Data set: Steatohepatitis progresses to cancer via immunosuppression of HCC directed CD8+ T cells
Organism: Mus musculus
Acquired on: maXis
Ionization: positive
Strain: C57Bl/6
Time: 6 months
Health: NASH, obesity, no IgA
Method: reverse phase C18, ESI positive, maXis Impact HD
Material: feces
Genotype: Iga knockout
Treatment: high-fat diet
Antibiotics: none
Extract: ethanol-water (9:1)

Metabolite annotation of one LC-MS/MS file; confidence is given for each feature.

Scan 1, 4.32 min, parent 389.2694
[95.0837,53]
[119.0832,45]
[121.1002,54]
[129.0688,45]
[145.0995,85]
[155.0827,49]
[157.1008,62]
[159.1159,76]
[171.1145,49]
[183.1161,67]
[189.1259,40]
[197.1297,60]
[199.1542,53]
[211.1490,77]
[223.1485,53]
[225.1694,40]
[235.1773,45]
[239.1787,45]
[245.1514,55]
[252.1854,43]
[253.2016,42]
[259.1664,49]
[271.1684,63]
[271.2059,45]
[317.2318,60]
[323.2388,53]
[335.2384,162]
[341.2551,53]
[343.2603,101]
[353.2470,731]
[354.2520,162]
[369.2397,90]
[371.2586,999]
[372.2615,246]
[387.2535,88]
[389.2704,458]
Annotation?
Ion formula C24H37O4+; adduct and structure open. Class: Steroids and steroid derivatives. Estimated probability 1.00.
Possible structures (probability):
  3beta-Hydroxy-11-oxo-5beta-chol-8-en-24-oic Acid, CC(CCC(=O)O)C1CCC2C3=C(C(=O)CC21C)C1(C)CCC(O)CC1CC3 as [M+H]+, p=0.04
  3,12-Diketocholanic acid, CC(CCC(=O)O)C1CCC2C3CCC4CC(=O)CCC4(C)C3CC(=O)C12C as [M+H]+, p=0.04
  3beta,7alpha,12alpha-Trihydroxychol-5-en-24-oic Acid, CC(CCC(=O)O)C1CCC2C3C(O)C=C4CC(O)CCC4(C)C3CC(O)C12C as [M+H-H2O]+, p=0.03
  other, p=0.89
Assigned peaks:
  121.1002 = C9H13+
  129.0688 = C10H9+
  157.1008 = C12H13+
  159.1159 = C12H15+
  183.1161 = C14H15+
  189.1259 = C13H17O+
  239.1787 = C18H23+
  271.1684 = C18H23O2+
  271.2059 = C19H27O+
  353.2470 = C24H33O2+ (loss of 2 H2O)
  371.2586 = C24H35O3+ (loss of H2O)
  389.2704 = precursor

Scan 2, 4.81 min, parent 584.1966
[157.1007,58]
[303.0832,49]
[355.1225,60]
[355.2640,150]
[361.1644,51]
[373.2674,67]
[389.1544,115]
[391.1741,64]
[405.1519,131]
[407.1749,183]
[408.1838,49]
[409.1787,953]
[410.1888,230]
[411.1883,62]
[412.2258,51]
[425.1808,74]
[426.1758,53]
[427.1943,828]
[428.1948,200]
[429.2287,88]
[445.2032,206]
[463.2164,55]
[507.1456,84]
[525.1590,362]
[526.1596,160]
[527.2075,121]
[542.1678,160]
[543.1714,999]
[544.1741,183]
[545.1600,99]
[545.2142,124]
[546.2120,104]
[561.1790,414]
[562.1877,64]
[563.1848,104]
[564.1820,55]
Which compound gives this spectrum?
Unknown.

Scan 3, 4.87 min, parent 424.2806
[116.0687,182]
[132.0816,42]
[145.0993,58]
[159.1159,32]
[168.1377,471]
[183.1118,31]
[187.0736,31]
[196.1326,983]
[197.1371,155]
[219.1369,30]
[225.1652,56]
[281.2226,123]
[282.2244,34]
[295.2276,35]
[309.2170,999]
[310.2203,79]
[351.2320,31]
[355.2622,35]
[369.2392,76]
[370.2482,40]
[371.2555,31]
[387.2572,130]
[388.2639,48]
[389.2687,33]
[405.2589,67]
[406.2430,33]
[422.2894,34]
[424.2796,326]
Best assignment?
C22H38N3O5+; most likely C22H37N3O5 as [M+H]+. No structure assigned. Estimated probability 0.93.
Assigned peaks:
  168.1377 = C10H18NO+
  196.1326 = C11H18NO2+
  281.2226 = C16H29N2O2+
  309.2170 = C17H29N2O3+
  370.2482 = C22H32N3O2+ (loss of 3 H2O)
  424.2796 = precursor

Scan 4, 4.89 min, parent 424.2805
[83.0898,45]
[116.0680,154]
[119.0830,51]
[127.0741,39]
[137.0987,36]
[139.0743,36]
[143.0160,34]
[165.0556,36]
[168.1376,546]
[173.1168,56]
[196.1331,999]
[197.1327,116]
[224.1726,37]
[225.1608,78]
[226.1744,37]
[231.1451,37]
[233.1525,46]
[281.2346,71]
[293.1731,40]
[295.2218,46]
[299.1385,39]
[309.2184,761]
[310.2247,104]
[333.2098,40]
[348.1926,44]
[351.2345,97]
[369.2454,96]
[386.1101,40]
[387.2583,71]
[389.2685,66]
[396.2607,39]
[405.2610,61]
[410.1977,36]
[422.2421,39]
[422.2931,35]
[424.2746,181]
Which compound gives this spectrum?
C22H38N3O5+; most likely C22H37N3O5 as [M+H]+. No structure assigned. Estimated probability 0.91.
Assigned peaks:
  168.1376 = C10H18NO+
  173.1168 = C9H17O3+
  196.1331 = C11H18NO2+
  197.1327 = C15H17+
  233.1525 = C15H21O2+
  295.2218 = C13H31N2O5+
  309.2184 = C20H27N3+•
  424.2746 = precursor

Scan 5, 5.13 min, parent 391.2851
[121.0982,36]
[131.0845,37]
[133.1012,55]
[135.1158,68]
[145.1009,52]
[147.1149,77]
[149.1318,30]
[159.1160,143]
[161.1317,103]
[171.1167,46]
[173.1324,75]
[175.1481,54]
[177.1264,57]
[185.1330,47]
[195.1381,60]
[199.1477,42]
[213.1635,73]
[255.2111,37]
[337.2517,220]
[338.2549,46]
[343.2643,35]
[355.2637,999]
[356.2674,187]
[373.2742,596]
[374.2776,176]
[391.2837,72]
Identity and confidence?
Ion formula C24H39O4+; adduct and structure open. Class: Steroids and steroid derivatives. Estimated probability 1.00.
Assigned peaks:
  133.1012 = C10H13+
  135.1158 = C10H15+
  145.1009 = C11H13+
  159.1160 = C12H15+
  161.1317 = C12H17+
  171.1167 = C13H15+
  173.1324 = C13H17+
  175.1481 = C13H19+
  177.1264 = C12H17O+
  195.1381 = C12H19O2+
  199.1477 = C15H19+
  213.1635 = C16H21+
  337.2517 = C24H33O+ (loss of 3 H2O)
  355.2637 = C24H35O2+ (loss of 2 H2O)
  373.2742 = C24H37O3+ (loss of H2O)
  391.2837 = precursor

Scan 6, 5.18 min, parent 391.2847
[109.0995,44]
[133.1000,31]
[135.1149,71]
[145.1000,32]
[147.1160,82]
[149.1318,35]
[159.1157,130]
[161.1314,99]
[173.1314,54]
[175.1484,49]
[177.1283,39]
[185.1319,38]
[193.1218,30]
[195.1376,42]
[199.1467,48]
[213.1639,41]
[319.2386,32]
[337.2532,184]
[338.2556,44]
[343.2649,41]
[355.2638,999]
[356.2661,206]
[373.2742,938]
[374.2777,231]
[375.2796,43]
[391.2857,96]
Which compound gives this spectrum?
Ion formula C24H39O4+; adduct and structure open. Class: Steroids and steroid derivatives. Estimated probability 1.00.
Assigned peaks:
  147.1160 = C11H15+
  159.1157 = C12H15+
  161.1314 = C12H17+
  173.1314 = C13H17+
  175.1484 = C13H19+
  195.1376 = C12H19O2+
  199.1467 = C15H19+
  213.1639 = C16H21+
  337.2532 = C24H33O+ (loss of 3 H2O)
  355.2638 = C24H35O2+ (loss of 2 H2O)
  373.2742 = C24H37O3+ (loss of H2O)
  391.2857 = precursor

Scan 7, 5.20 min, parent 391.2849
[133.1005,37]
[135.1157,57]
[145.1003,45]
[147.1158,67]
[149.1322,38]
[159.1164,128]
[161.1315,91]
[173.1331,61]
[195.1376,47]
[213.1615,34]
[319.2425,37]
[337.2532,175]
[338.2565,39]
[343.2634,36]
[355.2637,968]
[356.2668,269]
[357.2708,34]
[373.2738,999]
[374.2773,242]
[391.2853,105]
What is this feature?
Ion formula C24H39O4+; adduct and structure open. Estimated probability 1.00.
Assigned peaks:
  135.1157 = C10H15+
  145.1003 = C11H13+
  147.1158 = C11H15+
  159.1164 = C12H15+
  161.1315 = C12H17+
  195.1376 = C12H19O2+
  337.2532 = C24H33O+ (loss of 3 H2O)
  355.2637 = C24H35O2+ (loss of 2 H2O)
  373.2738 = C24H37O3+ (loss of H2O)
  391.2853 = precursor

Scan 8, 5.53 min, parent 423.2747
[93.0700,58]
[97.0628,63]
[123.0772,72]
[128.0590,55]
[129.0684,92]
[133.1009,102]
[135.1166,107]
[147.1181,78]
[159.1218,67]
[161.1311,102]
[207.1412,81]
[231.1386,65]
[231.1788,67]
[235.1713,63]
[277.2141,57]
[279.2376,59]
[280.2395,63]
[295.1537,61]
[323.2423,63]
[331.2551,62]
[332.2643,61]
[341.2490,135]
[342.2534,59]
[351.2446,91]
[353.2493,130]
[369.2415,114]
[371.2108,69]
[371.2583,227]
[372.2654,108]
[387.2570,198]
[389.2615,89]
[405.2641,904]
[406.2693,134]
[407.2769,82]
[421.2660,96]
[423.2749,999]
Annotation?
Ion formula C24H39O6+; adduct and structure open. Estimated probability 0.96.
Assigned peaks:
  93.0700 = C7H9+
  133.1009 = C10H13+
  135.1166 = C10H15+
  161.1311 = C12H17+
  277.2141 = C18H29O2+
  295.1537 = C16H23O5+
  323.2423 = C16H35O6+
  369.2415 = C24H33O3+ (loss of 3 H2O)
  405.2641 = C24H37O5+ (loss of H2O)
  423.2749 = precursor

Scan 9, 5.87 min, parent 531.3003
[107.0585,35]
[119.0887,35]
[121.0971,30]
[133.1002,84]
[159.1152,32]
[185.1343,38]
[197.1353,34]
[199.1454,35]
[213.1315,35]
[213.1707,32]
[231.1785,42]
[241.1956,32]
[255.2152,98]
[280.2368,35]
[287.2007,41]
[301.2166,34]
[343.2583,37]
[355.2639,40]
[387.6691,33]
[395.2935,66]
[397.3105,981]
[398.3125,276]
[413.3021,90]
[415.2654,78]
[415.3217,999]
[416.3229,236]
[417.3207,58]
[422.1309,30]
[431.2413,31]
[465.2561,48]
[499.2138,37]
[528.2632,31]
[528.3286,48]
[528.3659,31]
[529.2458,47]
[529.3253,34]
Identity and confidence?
Ion formula C27H47O8S+; adduct and structure open. Estimated probability 0.98.
Possible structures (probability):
  5beta-scymnol sulfate, CC(CCC(O)C(CO)COS(=O)(=O)O)C1CCC2C3C(O)CC4CC(O)CCC4(C)C3CC(O)C12C as [M+H-H2O]+, p=0.19
  CC(CCCC(C)C1CCC2C3C(O)CC4CC(OS(=O)(=O)O)CCC4(C)C3CC(O)C12C)C(=O)O as [M+H]+ (in silico), p=0.03
  other, p=0.78
Assigned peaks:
  133.1002 = C10H13+
  287.2007 = C19H27O2+
  355.2639 = C21H39O2S+
  397.3105 = C24H45O2S+
  415.2654 = C26H39O2S+
  415.3217 = C24H47O3S+
  417.3207 = C23H45O6+

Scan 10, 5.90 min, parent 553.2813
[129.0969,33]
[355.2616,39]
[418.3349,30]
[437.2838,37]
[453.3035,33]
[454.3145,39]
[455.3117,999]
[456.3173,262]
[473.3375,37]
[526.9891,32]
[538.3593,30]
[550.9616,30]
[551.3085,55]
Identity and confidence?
Ion formula C27H46NaO8S+; adduct and structure open. Estimated probability 0.95.
Assigned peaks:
  455.3117 = C27H44NaO4+ (loss of H2O4S)

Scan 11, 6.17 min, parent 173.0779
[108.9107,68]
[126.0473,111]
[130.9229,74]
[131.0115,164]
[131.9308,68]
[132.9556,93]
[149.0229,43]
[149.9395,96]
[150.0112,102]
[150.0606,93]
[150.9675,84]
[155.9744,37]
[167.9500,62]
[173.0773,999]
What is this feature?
Unassigned.

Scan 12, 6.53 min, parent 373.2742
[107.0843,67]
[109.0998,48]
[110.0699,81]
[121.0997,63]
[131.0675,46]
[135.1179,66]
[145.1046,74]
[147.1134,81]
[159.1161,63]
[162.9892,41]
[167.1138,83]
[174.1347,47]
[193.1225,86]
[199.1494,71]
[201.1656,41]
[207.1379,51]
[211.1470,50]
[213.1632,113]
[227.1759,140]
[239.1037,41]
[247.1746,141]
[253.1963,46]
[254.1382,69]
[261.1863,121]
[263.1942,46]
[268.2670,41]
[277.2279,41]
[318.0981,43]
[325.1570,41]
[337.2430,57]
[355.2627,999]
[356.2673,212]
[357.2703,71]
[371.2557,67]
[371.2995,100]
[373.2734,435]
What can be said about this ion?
Ion formula C24H37O3+; adduct and structure open. Class: Steroids and steroid derivatives. Estimated probability 1.00.
Assigned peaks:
  107.0843 = C8H11+
  159.1161 = C12H15+
  193.1225 = C12H17O2+
  207.1379 = C13H19O2+
  211.1470 = C16H19+
  213.1632 = C16H21+
  355.2627 = C24H35O2+ (loss of H2O)
  373.2734 = precursor

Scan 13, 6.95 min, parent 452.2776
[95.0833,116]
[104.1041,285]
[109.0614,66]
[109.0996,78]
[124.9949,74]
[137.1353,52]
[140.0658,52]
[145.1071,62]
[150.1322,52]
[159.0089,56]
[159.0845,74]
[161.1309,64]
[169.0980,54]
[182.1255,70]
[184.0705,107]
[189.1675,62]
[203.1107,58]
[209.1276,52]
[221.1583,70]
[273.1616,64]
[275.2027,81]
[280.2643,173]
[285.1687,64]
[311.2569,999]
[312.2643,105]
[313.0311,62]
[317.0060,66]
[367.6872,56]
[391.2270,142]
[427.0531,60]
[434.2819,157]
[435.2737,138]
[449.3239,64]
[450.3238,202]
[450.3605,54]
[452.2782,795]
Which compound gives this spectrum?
Ion formula C21H43NO7P+; adduct and structure open. Class: Glycerophospholipids. Estimated probability 0.99.
Assigned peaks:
  169.0980 = C6H18O3P+
  273.1616 = C14H26O3P+
  311.2569 = C19H35O3+
  452.2782 = precursor

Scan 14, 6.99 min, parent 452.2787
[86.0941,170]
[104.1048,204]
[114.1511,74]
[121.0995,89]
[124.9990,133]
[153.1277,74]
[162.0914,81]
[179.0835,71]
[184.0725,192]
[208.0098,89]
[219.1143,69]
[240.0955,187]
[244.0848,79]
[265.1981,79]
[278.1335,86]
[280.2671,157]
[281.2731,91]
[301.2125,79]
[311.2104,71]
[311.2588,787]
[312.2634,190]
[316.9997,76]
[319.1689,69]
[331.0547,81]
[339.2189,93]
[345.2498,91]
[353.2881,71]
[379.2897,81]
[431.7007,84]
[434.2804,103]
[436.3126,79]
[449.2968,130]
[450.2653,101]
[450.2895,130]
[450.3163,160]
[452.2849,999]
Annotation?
Level 4: C21H43NO7P+.
Assigned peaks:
  124.9990 = C2H6O4P+
  153.1277 = C10H17O+
  162.0914 = C10H12NO+
  179.0835 = C7H16O3P+
  184.0725 = C5H15NO4P+
  219.1143 = C10H20O3P+
  244.0848 = C11H17O4P+•

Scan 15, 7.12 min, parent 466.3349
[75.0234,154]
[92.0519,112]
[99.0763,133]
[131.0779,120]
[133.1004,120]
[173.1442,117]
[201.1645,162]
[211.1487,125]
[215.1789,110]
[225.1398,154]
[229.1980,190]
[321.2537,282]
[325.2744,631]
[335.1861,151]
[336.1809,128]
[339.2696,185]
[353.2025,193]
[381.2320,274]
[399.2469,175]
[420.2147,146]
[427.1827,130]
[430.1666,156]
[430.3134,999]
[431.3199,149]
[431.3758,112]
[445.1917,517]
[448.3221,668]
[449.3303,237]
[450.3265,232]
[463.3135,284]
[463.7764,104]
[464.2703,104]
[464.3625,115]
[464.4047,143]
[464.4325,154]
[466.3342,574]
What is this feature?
Ion formula C27H48NO3S+; adduct and structure open. Class: Steroids and steroid derivatives. Estimated probability 0.95.
Possible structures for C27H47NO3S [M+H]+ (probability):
  CSCCNC(=O)CCC(C)C1CCC2C3CCC4CC(O)CCC4(C)C3CC(O)C12C, p=0.14
  CSCCNC(=O)CCC(C)C1CCC2C3C(O)CC4CC(O)CCC4(C)C3CCC12C, p=0.10
  other, p=0.76
Assigned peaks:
  92.0519 = C3H10NS+
  133.1004 = C10H13+
  215.1789 = C16H23+
  229.1980 = C14H29S+
  325.2744 = C20H37O3+
  339.2696 = C21H39OS+
  353.2025 = C19H31NO3S+•
  381.2320 = C21H35NO3S+•
  430.3134 = C27H44NOS+ (loss of 2 H2O)
  431.3199 = C27H45NOS+•
  448.3221 = C27H46NO2S+ (loss of H2O)
  449.3303 = C27H47NO2S+•
  466.3342 = precursor

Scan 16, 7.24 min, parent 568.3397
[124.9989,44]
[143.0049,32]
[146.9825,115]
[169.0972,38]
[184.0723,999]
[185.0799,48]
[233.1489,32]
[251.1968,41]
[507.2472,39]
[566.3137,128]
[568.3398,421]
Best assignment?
Ion formula C30H51NO7P+; adduct and structure open. Class: Glycerophospholipids. Estimated probability 0.99.
Assigned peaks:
  124.9989 = C2H6O4P+
  184.0723 = C5H15NO4P+
  185.0799 = C9H13O4+
  568.3398 = precursor

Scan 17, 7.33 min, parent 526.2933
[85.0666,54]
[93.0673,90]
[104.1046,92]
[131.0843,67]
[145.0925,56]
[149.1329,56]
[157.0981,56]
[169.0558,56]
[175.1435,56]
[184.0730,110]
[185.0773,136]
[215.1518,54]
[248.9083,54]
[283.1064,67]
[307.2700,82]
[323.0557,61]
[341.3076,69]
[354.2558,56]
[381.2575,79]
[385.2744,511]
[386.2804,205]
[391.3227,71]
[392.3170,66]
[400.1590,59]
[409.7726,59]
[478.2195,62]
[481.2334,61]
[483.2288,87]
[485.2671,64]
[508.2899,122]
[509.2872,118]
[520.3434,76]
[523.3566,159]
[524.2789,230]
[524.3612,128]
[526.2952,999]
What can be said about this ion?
Level 4: C27H45NO7P+.
Assigned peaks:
  131.0843 = C10H11+
  149.1329 = C11H17+
  184.0730 = C5H15NO4P+
  341.3076 = C24H39N+•
  385.2744 = C25H37O3+
  481.2334 = C25H38O7P+ (loss of C2H7N)
  485.2671 = C25H42O7P+ (loss of C2H3N)
  509.2872 = C27H44NO6P+•
  526.2952 = precursor

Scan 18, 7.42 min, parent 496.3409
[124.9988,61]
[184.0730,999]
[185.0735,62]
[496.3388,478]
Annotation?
Ion formula C24H51NO7P+; adduct and structure open. Class: Glycerophospholipids. Estimated probability 0.99.
Assigned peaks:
  124.9988 = C2H6O4P+
  184.0730 = C5H15NO4P+
  496.3388 = precursor
